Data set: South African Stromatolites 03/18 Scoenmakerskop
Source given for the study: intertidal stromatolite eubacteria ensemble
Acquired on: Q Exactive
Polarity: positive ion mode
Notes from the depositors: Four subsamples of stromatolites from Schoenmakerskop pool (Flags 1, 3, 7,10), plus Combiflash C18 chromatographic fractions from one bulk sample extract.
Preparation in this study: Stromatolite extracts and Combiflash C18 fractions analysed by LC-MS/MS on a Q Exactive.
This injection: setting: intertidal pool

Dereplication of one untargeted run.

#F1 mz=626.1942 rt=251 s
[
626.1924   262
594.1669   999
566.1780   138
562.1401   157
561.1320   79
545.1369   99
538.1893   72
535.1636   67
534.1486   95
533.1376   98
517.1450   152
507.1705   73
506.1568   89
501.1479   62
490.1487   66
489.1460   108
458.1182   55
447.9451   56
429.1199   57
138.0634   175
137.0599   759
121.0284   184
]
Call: Not annotated.

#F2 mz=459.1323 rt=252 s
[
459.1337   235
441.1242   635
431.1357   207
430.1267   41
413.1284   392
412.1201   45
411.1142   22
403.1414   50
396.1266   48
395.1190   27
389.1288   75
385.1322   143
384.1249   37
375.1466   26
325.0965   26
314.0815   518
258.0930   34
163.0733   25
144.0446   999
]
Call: Level 4: C19H17F2N8O4+.
Peak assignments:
459.1337: C19H17F2N8O4+ precursor
441.1242: C19H15F2N8O3+ (loss of H2O)
413.1284: C18H15F2N8O2+ (loss of CH2O2)
385.1322: C17H15F2N8O+ (loss of C2H2O3)
144.0446: C9H6NO+

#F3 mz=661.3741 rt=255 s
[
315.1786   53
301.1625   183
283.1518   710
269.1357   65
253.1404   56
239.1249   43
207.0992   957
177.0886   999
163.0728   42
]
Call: Unknown.

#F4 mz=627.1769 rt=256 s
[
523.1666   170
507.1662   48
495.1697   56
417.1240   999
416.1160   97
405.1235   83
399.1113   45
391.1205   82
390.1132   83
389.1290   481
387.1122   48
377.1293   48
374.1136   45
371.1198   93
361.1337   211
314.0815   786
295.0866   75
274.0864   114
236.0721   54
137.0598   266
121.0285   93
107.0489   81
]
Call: Unassigned.

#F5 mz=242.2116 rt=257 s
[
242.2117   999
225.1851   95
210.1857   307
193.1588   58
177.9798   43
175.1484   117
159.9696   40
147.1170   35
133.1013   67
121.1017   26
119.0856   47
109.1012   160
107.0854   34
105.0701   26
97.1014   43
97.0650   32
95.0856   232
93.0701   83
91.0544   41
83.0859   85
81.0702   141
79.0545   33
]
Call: Composition C14H28NO2+; not identified further. (p = 1.00).
Peak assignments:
242.2117: C14H28NO2+ precursor
225.1851: C14H25O2+ (loss of NH3)
210.1857: C13H24NO+ (loss of CH4O)
193.1588: C13H21O+ (loss of CH7NO)
175.1484: C13H19+ (loss of CH9NO2)
147.1170: C11H15+ (loss of C3H13NO2)
133.1013: C10H13+ (loss of C4H15NO2)
121.1017: C9H13+ (loss of C5H15NO2)
119.0856: C9H11+ (loss of C5H17NO2)
109.1012: C8H13+ (loss of C6H15NO2)
107.0854: C8H11+ (loss of C6H17NO2)
105.0701: C8H9+ (loss of C6H19NO2)
97.1014: C7H13+ (loss of C7H15NO2)
97.0650: C6H9O+ (loss of C8H19NO)
95.0856: C7H11+ (loss of C7H17NO2)
93.0701: C7H9+ (loss of C7H19NO2)
91.0544: C7H7+ (loss of C7H21NO2)
83.0859: C6H11+ (loss of C8H17NO2)
81.0702: C6H9+ (loss of C8H19NO2)
79.0545: C6H7+ (loss of C8H21NO2)
